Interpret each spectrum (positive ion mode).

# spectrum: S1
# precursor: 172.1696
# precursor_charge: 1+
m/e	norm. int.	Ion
109.101	1	C8H13+ loss of C2H9NO
116.107	19	C6H14NO+ loss of C4H8
130.159	19	C8H20N+ loss of C2H2O
148.977	1
172.170	100	C10H22NO+ precursor
//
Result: Ion C10H22NO+, likely [M+H]+ of C10H21NO; structure open. Likely class: Carboxylic acids and derivatives. Retention time: 8.4 min.
Chance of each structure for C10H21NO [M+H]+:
- N,N-Dibutylacetamide, CCCCN(CCCC)C(C)=O, p=0.17
- something else, p=0.83

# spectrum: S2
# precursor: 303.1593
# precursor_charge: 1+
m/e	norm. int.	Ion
107.086	11	C8H11+ loss of C10H12O4
119.086	12	C9H11+ loss of C9H12O4
121.101	11	C9H13+ loss of C9H10O4
133.101	11	C10H13+ loss of C8H10O4
145.101	11	C11H13+ loss of C7H10O4
157.101	20	C12H13+ loss of C6H10O4
159.117	13	C12H15+ loss of C6H8O4
171.117	16	C13H15+ loss of C5H8O4
173.132	11	C13H17+ loss of C5H6O4
183.117	11	C14H15+ loss of C4H8O4
187.112	13	C13H15O+ loss of C5H8O3
197.132	18	C15H17+ loss of C3H6O4
201.128	12	C14H17O+ loss of C4H6O3
211.148	13	C16H19+ loss of C2H4O4
215.144	14
225.128	12	C16H17O+ loss of C2H6O3
239.144	19	C17H19O+ loss of CH2O2 + H2O
243.139	22	C16H19O2+ loss of C2H4O2
257.154	37	C17H21O2+ loss of CH2O2
285.149	31	C18H21O3+ loss of H2O
285.185	18
303.159	100	C18H23O4+ precursor
//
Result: Ion formula C18H23O4+; adduct and structure open. Retention time: 8.4 min.

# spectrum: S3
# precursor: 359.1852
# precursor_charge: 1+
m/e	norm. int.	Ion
93.070	9	C7H9+
95.085	9	C7H11+
107.086	9	C8H11+
109.101	13	C8H13+
143.086	9	C11H11+
157.101	9	C12H13+
171.117	9	C13H15+ loss of C8H12O5
173.096	9	C12H13O+ loss of C9H14O4
183.118	9	C14H15+ loss of C7H12O5
211.112	12	C15H15O+ loss of C6H12O4
211.148	9	C16H19+ loss of C5H8O5
253.158	11	C18H21O+ loss of C3H6O4
267.138	9	C18H19O2+ loss of C3H8O3
281.154	11	C19H21O2+ loss of C2H6O3
285.148	10
295.169	11
299.164	15	C19H23O3+ loss of C2H4O2
313.143	11	C19H21O4+ loss of C2H6O
313.180	15	C20H25O3+ loss of CH2O2
341.137	16
341.175	25	C21H25O4+ loss of H2O
359.184	100	C21H27O5+ precursor
//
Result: Ion formula C21H27O5+; adduct and structure open. Retention time: 8.4 min.

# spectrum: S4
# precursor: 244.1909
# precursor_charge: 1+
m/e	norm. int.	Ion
81.070	7	C6H9+ loss of C7H17NO3
83.086	10	C6H11+ loss of C7H15NO3
93.070	8	C7H9+ loss of C6H17NO3
95.086	5	C7H11+ loss of C6H15NO3
97.065	5	C6H9O+ loss of C7H17NO2
107.086	7	C8H11+ loss of C5H15NO3
111.081	5	C7H11O+ loss of C6H15NO2
121.101	6	C9H13+ loss of C4H13NO3
135.117	4	C10H15+ loss of C3H11NO3
149.133	30	C11H17+ loss of C2H9NO3
159.117	6	C12H15+ loss of CH11NO3
166.159	22	C11H20N+ loss of C2H6O3
167.143	15	C11H19O+ loss of C2H7NO2
184.170	5	C11H22NO+ loss of C2H4O2
194.154	5	C12H20NO+ loss of CH6O2
212.165	100	C12H22NO2+ loss of CH4O
//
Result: Ion C13H26NO3+, likely [M+H]+ of C13H25NO3; structure open. Likely class: Fatty Acyls. Retention time: 8.4 min.

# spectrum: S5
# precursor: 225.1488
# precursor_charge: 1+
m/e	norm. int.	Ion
81.070	3	C6H9+ loss of C7H12O3
91.054	2	C7H7+ loss of C6H14O3
93.070	2	C7H9+ loss of C6H12O3
95.086	2	C7H11+ loss of C6H10O3
100.112	2
109.065	4	C7H9O+ loss of C6H12O2
109.101	4	C8H13+ loss of C5H8O3
119.086	2	C9H11+ loss of C4H10O3
121.065	14	C8H9O+ loss of C5H12O2
121.101	3	C9H13+ loss of C4H8O3
133.101	2	C10H13+ loss of C3H8O3
137.096	2	C9H13O+ loss of C4H8O2
147.044	5
147.117	4	C11H15+ loss of C2H6O3
149.096	14	C10H13O+ loss of C3H8O2
161.133	2	C12H17+ loss of CH2O2 + H2O
165.091	3	C10H13O2+ loss of C3H8O
165.128	2	C11H17O+ loss of C2H4O2
193.123	2	C12H17O2+ loss of CH4O
207.081	4
207.138	4	C13H19O2+ loss of H2O
225.149	100	C13H21O3+ precursor
//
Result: Ion formula C13H21O3+; adduct and structure open. Retention time: 8.5 min.
Chance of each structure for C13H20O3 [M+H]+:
- Methyl jasmonate, CCC=CCC1C(=O)CCC1CC(=O)OC, p=0.19
- something else, p=0.81

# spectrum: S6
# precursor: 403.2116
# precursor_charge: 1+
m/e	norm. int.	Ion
109.065	13	C7H9O+
119.086	18	C9H11+
133.102	14	C10H13+
145.102	21	C11H13+
159.117	15	C12H15+
161.097	13	C11H13O+
171.118	16	C13H15+
183.118	13	C14H15+
201.127	13	C14H17O+
217.123	13	C14H17O2+ loss of C9H14O4
283.170	17	C19H23O2+ loss of C4H8O4
297.151	13
297.184	14
311.165	13	C20H23O3+ loss of C3H8O3
325.182	18
339.196	22	C22H27O3+ loss of CH2O2 + H2O
343.192	12	C21H27O4+ loss of C2H4O2
357.208	27
367.193	13
385.163	14
385.203	37	C23H29O5+ loss of H2O
403.213	100	C23H31O6+ precursor
//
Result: Ion formula C23H31O6+; adduct and structure open. Retention time: 8.6 min.

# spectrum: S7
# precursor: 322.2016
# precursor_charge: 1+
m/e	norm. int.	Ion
83.049	6
107.086	4	C8H11+
119.086	8	C9H11+
159.117	5	C12H15+ loss of C6H13NO4
187.112	7	C13H15O+ loss of C5H13NO3
189.128	5	C13H17O+ loss of C5H11NO3
199.149	5	C15H19+ loss of C3H9NO4
227.143	8	C16H19O+ loss of C2H9NO3
241.158	8
245.154	6	C16H21O2+ loss of C2H7NO2
259.170	10	C17H23O2+ loss of CH5NO2
269.154	9	C18H21O2+ loss of 2 H2O + NH3
287.165	100	C18H23O3+ loss of H2O + NH3
304.162	4
305.139	4
305.174	40	C18H25O4+ loss of NH3
322.203	25	C18H28NO4+ precursor
//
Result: Level 3: related to the [M+NH4]+ ion of Psilostachyin B, C=C1C(=O)OC2C1CCC(C)=C1CCC(=O)OC12C, with +C3H6 (+42.0470 Da). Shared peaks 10, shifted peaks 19. Likely C18H24O4, observed as [M+NH4]+. The formula is firmer than the structure. Retention time: 8.6 min.

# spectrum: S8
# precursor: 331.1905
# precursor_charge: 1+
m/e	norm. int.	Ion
95.086	14	C7H11+
107.086	12	C8H11+
119.086	12	C9H11+
133.101	10	C10H13+ loss of C10H14O4
147.117	10	C11H15+ loss of C9H12O4
157.101	15	C12H13+ loss of C8H14O4
159.117	10	C12H15+ loss of C8H12O4
171.117	13	C13H15+ loss of C7H12O4
183.118	12	C14H15+ loss of C6H12O4
197.132	11	C15H17+ loss of C5H10O4
239.144	11	C17H19O+ loss of C3H8O3
243.138	11	C16H19O2+ loss of C4H8O2
253.160	12	C18H21O+ loss of C2H6O3
257.154	10	C17H21O2+ loss of C3H6O2
267.175	12	C19H23O+ loss of CH2O2 + H2O
271.133	13	C17H19O3+ loss of C3H8O
271.168	19
285.150	18	C18H21O3+ loss of C2H6O
285.185	27	C19H25O2+ loss of CH2O2
313.144	18
313.181	36	C20H25O3+ loss of H2O
331.190	100	C20H27O4+ precursor
//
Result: Ion formula C20H27O4+; adduct and structure open. Retention time: 8.7 min.

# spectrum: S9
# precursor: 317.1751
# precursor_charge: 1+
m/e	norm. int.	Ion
119.086	14	C9H11+ loss of C10H14O4
145.101	14	C11H13+ loss of C8H12O4
157.102	13	C12H13+ loss of C7H12O4
159.117	14	C12H15+ loss of C7H10O4
171.117	20	C13H15+ loss of C6H10O4
173.097	14	C12H13O+ loss of C7H12O3
183.116	17	C14H15+ loss of C5H10O4
197.133	19	C15H17+ loss of C4H8O4
201.164	18	C15H21+ loss of C4H4O4
211.148	14	C16H19+ loss of C3H6O4
215.107	14	C14H15O2+ loss of C5H10O2
229.123	12	C15H17O2+ loss of C4H8O2
229.159	29	C16H21O+ loss of C3H4O3
243.139	14	C16H19O2+ loss of C3H6O2
253.159	13	C18H21O+ loss of CH2O2 + H2O
257.154	25	C17H21O2+ loss of C2H4O2
271.134	13	C17H19O3+ loss of C2H6O
271.170	37	C18H23O2+ loss of CH2O2
299.129	13
299.164	36	C19H23O3+ loss of H2O
299.201	13
317.174	100	C19H25O4+ precursor
//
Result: Ion formula C19H25O4+; adduct and structure open. Retention time: 8.7 min.

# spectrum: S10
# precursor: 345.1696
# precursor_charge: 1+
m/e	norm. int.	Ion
95.049	8	C6H7O+
107.086	10	C8H11+
119.086	11	C9H11+
133.101	10	C10H13+
157.101	13	C12H13+ loss of C8H12O5
173.096	9	C12H13O+ loss of C8H12O4
185.133	9	C14H17+ loss of C6H8O5
197.133	11	C15H17+ loss of C5H8O5
209.133	10	C16H17+ loss of C4H8O5
225.128	10	C16H17O+ loss of C4H8O4
239.144	10	C17H19O+ loss of C3H6O4
253.159	10	C18H21O+ loss of C2H4O4
257.155	10	C17H21O2+ loss of C3H4O3
267.139	12	C18H19O2+ loss of C2H6O3
281.154	9	C19H21O2+ loss of CH2O2 + H2O
285.149	17	C18H21O3+ loss of C2H4O2
299.165	16	C19H23O3+ loss of CH2O2
299.201	10
313.144	9	C19H21O4+ loss of CH4O
327.160	22	C20H23O4+ loss of H2O
327.196	18
345.168	100	C20H25O5+ precursor
//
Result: Ion formula C20H25O5+; adduct and structure open. Retention time: 8.7 min.

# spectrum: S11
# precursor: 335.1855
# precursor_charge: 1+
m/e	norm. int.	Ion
95.086	19	C7H11+
105.070	16	C8H9+
119.086	17	C9H11+
121.101	24	C9H13+
133.101	19	C10H13+
157.101	21	C12H13+ loss of C7H14O5
159.117	18	C12H15+ loss of C7H12O5
173.133	20	C13H17+ loss of C6H10O5
201.128	17	C14H17O+ loss of C5H10O4
215.143	16	C15H19O+ loss of C4H8O4
229.123	17	C15H17O2+ loss of C4H10O3
229.158	19	C16H21O+ loss of C3H6O4
233.117	27	C14H17O3+ loss of C5H10O2
243.138	19	C16H19O2+ loss of C3H8O3
257.154	34	C17H21O2+ loss of C2H6O3
271.170	30	C18H23O2+ loss of CH2O2 + H2O
275.165	16	C17H23O3+ loss of C2H4O2
289.181	30	C18H25O3+ loss of CH2O2
299.164	23	C19H23O3+ loss of 2 H2O
317.175	35	C19H25O4+ loss of H2O
317.211	15
335.185	100	C19H27O5+ precursor
//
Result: Ion formula C19H27O5+; adduct and structure open. Retention time: 8.8 min.

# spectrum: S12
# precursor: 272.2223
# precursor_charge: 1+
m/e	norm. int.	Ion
81.070	8	C6H9+ loss of C9H21NO3
83.086	6	C6H11+ loss of C9H19NO3
93.070	4	C7H9+ loss of C8H21NO3
95.086	13	C7H11+ loss of C8H19NO3
97.101	5	C7H13+ loss of C8H17NO3
107.086	4	C8H11+ loss of C7H19NO3
109.101	11	C8H13+ loss of C7H17NO3
121.101	8	C9H13+ loss of C6H17NO3
124.112	4	C8H14N+ loss of C7H16O3
135.117	8	C10H15+ loss of C5H15NO3
138.128	5	C9H16N+ loss of C6H14O3
152.144	8	C10H18N+ loss of C5H12O3
166.159	4	C11H20N+ loss of C4H10O3
191.180	9	C14H23+ loss of CH7NO3
208.206	19	C14H26N+ loss of CH2O2 + H2O
209.190	5	C14H25O+ loss of CH5NO2
237.186	4	C15H25O2+ loss of H2O + NH3
254.212	100	C15H28NO2+ loss of H2O
//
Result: Ion C15H30NO3+, likely [M+H]+ of C15H29NO3; structure open. Retention time: 8.9 min.
Chance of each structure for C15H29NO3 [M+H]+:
- 15-amino-15-oxopentadecanoic acid, NC(=O)CCCCCCCCCCCCCC(=O)O (in silico), p=0.16
- something else, p=0.84

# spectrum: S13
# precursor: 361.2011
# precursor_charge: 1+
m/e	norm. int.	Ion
119.086	14	C9H11+
157.102	18	C12H13+
171.117	21	C13H15+ loss of C8H14O5
178.969	18
185.133	19	C14H17+ loss of C7H12O5
196.980	25
199.112	18	C14H15O+ loss of C7H14O4
213.128	17	C15H17O+ loss of C6H12O4
227.107	15	C15H15O2+ loss of C6H14O3
242.155	18
255.138	16	C17H19O2+ loss of C4H10O3
283.133	20	C18H19O3+ loss of C3H10O2
283.169	23	C19H23O2+ loss of C2H6O3
297.185	19	C20H25O2+ loss of CH2O2 + H2O
301.144	14	C18H21O4+ loss of C3H8O
315.196	21	C20H27O3+ loss of CH2O2
325.142	15
329.139	15
329.175	15	C20H25O4+ loss of CH4O
343.154	26
343.191	37	C21H27O4+ loss of H2O
361.201	100	C21H29O5+ precursor
//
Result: Ion formula C21H29O5+; adduct and structure open. Retention time: 8.9 min.

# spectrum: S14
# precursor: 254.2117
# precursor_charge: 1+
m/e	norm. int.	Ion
81.070	19	C6H9+ loss of C9H19NO2
83.086	13	C6H11+ loss of C9H17NO2
93.070	12	C7H9+ loss of C8H19NO2
95.086	30	C7H11+ loss of C8H17NO2
97.101	11	C7H13+ loss of C8H15NO2
107.086	10	C8H11+ loss of C7H17NO2
109.101	25	C8H13+ loss of C7H15NO2
121.101	19	C9H13+ loss of C6H15NO2
123.117	6	C9H15+ loss of C6H13NO2
124.112	8	C8H14N+ loss of C7H14O2
135.117	17	C10H15+ loss of C5H13NO2
138.128	14	C9H16N+ loss of C6H12O2
149.133	7	C11H17+ loss of C4H11NO2
152.144	17	C10H18N+ loss of C5H10O2
166.159	9	C11H20N+ loss of C4H8O2
191.180	12	C14H23+ loss of CH5NO2
208.206	43	C14H26N+ loss of CH2O2
209.191	7	C14H25O+ loss of CH3NO
218.190	6	C15H24N+ loss of 2 H2O
226.217	8	C14H28NO+ loss of CO
236.201	7	C15H26NO+ loss of H2O
254.212	100	C15H28NO2+ precursor
//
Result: Ion formula C15H28NO2+; adduct and structure open. Retention time: 8.9 min.

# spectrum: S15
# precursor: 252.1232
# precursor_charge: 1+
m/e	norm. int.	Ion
178.050	4	C9H8NO3+ loss of C4H10O
196.061	93	C9H10NO4+ loss of C4H8
224.092	84	C11H14NO4+ loss of C2H4
252.123	100	C13H18NO4+ precursor
//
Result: Ion formula C13H18NO4+; adduct and structure open. Likely class: Pyridines and derivatives. Retention time: 9.0 min.

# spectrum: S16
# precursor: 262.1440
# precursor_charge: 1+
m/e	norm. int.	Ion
130.010	5
134.060	4	C8H8NO+ loss of C7H12O2
146.060	38	C9H8NO+ loss of C6H12O2
160.076	8	C10H10NO+ loss of C5H10O2
186.007	15
195.013	35
202.123	100	C13H16NO+ loss of C2H4O2
204.018	6
209.028	5
214.039	4
223.044	12
262.145	8	C15H20NO3+ precursor
//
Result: Ion C15H20NO3+, likely [M+H]+ of C15H19NO3; structure open. Retention time: 9.0 min.

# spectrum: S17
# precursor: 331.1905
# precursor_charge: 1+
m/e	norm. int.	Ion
93.070	13	C7H9+
95.086	12	C7H11+
107.086	14	C8H11+
109.101	29	C8H13+
111.117	28	C8H15+
119.085	14	C9H11+
121.101	15	C9H13+
157.102	12	C12H13+ loss of C8H14O4
159.081	24	C11H11O+ loss of C9H16O3
171.117	14	C13H15+ loss of C7H12O4
185.096	16	C13H13O+ loss of C7H14O3
197.133	11	C15H17+ loss of C5H10O4
203.071	12	C12H11O3+ loss of C8H16O
211.114	13
267.175	15	C19H23O+ loss of CH2O2 + H2O
269.190	16	C19H25O+ loss of CH2O3
271.171	14	C18H23O2+ loss of C2H4O2
285.185	29	C19H25O2+ loss of CH2O2
295.169	15	C20H23O2+ loss of 2 H2O
295.226	19
313.180	42	C20H25O3+ loss of H2O
331.190	100	C20H27O4+ precursor
//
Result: Ion formula C20H27O4+; adduct and structure open. Retention time: 9.0 min.

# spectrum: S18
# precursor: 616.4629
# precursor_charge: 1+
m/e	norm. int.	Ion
99.081	5	C6H11O+
101.096	5	C6H13O+
115.076	13	C6H11O2+
117.091	100	C6H13O2+
175.133	40	C9H19O3+
233.176	14	C12H25O4+
//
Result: [M+NH4]+ of C30H62O11: PPG (10), CC(O)COC(C)COC(C)COC(C)COC(C)COC(C)COC(C)COC(C)COC(C)COC(C)CO, or an isomer much like it. Likely class: Organooxygen compounds. Retention time: 9.0 min.
Chance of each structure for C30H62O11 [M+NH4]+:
- PPG (10), CC(O)COC(C)COC(C)COC(C)COC(C)COC(C)COC(C)COC(C)COC(C)COC(C)CO, p=0.47
- CC(O)COC(C)COC(C)COC(C)COC(C)COCC(C)OCC(C)OCC(C)OCC(C)OCC(C)O, p=0.10
- something else, p=0.43

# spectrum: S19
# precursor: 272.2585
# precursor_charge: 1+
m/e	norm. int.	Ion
86.060	5	C4H8NO+ loss of C12H26O
100.076	15	C5H10NO+ loss of C11H24O
195.138	4
254.248	100	C16H32NO+ loss of H2O
272.259	36	C16H34NO2+ precursor
//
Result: Ion C16H34NO2+, likely [M+H]+ of C16H33NO2; structure open. Retention time: 9.0 min.
Chance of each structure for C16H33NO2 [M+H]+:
- CCCCCCCCCCCCN1CCOC(O)C1 (in silico), p=0.11
- something else, p=0.89

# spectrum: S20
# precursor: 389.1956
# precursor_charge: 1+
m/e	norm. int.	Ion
95.086	7	C7H11+
107.086	7	C8H11+
119.086	7	C9H11+
121.102	9	C9H13+
133.102	8	C10H13+
135.081	7	C9H11O+
145.102	8	C11H13+
157.101	7	C12H13+
171.118	8	C13H15+
173.134	7	C13H17+
185.133	7	C14H17+
195.118	6	C15H15+ loss of C7H14O6
269.156	6
283.170	7	C19H23O2+ loss of C3H6O4
325.181	7	C21H25O3+ loss of CH2O2 + H2O
343.191	8	C21H27O4+ loss of CH2O2
343.229	6
353.176	12	C22H25O4+ loss of 2 H2O
357.171	8	C21H25O5+ loss of CH4O
371.187	13	C22H27O5+ loss of H2O
371.225	7
389.197	100	C22H29O6+ precursor
//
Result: Ion formula C22H29O6+; adduct and structure open. Retention time: 9.1 min.

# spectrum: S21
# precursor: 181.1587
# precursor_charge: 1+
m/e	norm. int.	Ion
79.055	13	C6H7+ loss of C6H14O
81.070	50	C6H9+ loss of C6H12O
83.086	48	C6H11+ loss of C6H10O
85.065	13	C5H9O+ loss of C7H12
93.070	34	C7H9+ loss of C5H12O
95.086	44	C7H11+ loss of C5H10O
97.065	18	C6H9O+ loss of C6H12
97.101	25	C7H13+ loss of C5H8O
97.991	16
107.086	57	C8H11+ loss of C4H10O
109.101	14	C8H13+ loss of C4H8O
111.080	24	C7H11O+ loss of C5H10
116.002	19
116.972	25
121.101	78	C9H13+ loss of C3H8O
123.081	30	C8H11O+ loss of C4H10
135.081	13
135.117	27	C10H15+ loss of C2H6O
140.069	11
163.112	13
163.148	79	C12H19+ loss of H2O
181.159	100	C12H21O+ precursor
//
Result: Ion formula C12H21O+; adduct and structure open. Retention time: 9.1 min.

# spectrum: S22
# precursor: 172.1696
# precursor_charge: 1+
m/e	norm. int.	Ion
85.101	1	C6H13+ loss of C4H9NO
88.076	22	C4H10NO+ loss of C6H12
100.076	1	C5H10NO+ loss of C5H12
102.091	12	C5H12NO+ loss of C5H10
116.107	3	C6H14NO+ loss of C4H8
172.170	100	C10H22NO+ precursor
//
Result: Ion formula C10H22NO+; adduct and structure open. Retention time: 9.1 min.

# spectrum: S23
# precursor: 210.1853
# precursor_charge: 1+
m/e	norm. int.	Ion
79.055	1	C6H7+ loss of C7H17NO
81.070	13	C6H9+ loss of C7H15NO
83.086	7	C6H11+ loss of C7H13NO
84.081	2	C5H10N+ loss of C8H14O
86.956	2
93.070	4	C7H9+ loss of C6H15NO
95.086	15	C7H11+ loss of C6H13NO
97.101	3	C7H13+ loss of C6H11NO
98.097	1	C6H12N+ loss of C7H12O
107.085	3	C8H11+ loss of C5H13NO
109.101	6	C8H13+ loss of C5H11NO
111.080	2	C7H11O+ loss of C6H13N
121.101	3	C9H13+ loss of C4H11NO
133.101	3	C10H13+ loss of C3H11NO
163.148	3	C12H19+ loss of CH5NO
167.092	2
175.149	2	C13H19+ loss of H2O + NH3
178.099	4
182.190	2	C12H24N+ loss of CO
192.175	2	C13H22N+ loss of H2O
198.081	6
210.186	100	C13H24NO+ precursor
//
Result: Ion formula C13H24NO+; adduct and structure open. Retention time: 9.1 min.

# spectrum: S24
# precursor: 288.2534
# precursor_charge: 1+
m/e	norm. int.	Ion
85.101	5	C6H13+
88.076	100	C4H10NO+
106.086	66	C4H12NO2+ loss of C12H22O
227.201	42	C14H27O2+ loss of C2H7NO
288.255	26	C16H34NO3+ precursor
//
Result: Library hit: Lauryl diethanolamide; C16H33NO3; [M+H]+; CCCCCCCCCCCC(=O)N(CCO)CCO. Chain, branch and double-bond positions are not determined. (Lipids and lipid-like molecules > Fatty Acyls). Retention time: 9.2 min.

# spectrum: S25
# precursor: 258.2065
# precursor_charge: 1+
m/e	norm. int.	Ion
81.070	10	C6H9+ loss of C8H19NO3
83.086	8	C6H11+ loss of C8H17NO3
95.086	9	C7H11+ loss of C7H17NO3
97.101	6	C7H13+ loss of C7H15NO3
107.086	8	C8H11+ loss of C6H17NO3
121.101	7	C9H13+ loss of C5H15NO3
163.148	24	C12H19+ loss of C2H9NO3
173.133	9	C13H17+ loss of CH11NO3
180.175	25	C12H22N+ loss of C2H6O3
181.159	11	C12H21O+ loss of C2H7NO2
198.185	5	C12H24NO+ loss of C2H4O2
208.170	5	C13H22NO+ loss of CH6O2
226.180	100	C13H24NO2+ loss of CH4O
//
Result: Ion formula C14H28NO3+; adduct and structure open. Likely class: Fatty Acyls. Retention time: 9.2 min.

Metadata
Source given for the study: environmental samples
Acquired on: Q Exactive
Method: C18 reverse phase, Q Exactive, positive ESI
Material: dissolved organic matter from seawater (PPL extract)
Extract: solid phase extraction (PPL), methanol
Dataset: Lab ETNP 2017 and 2018
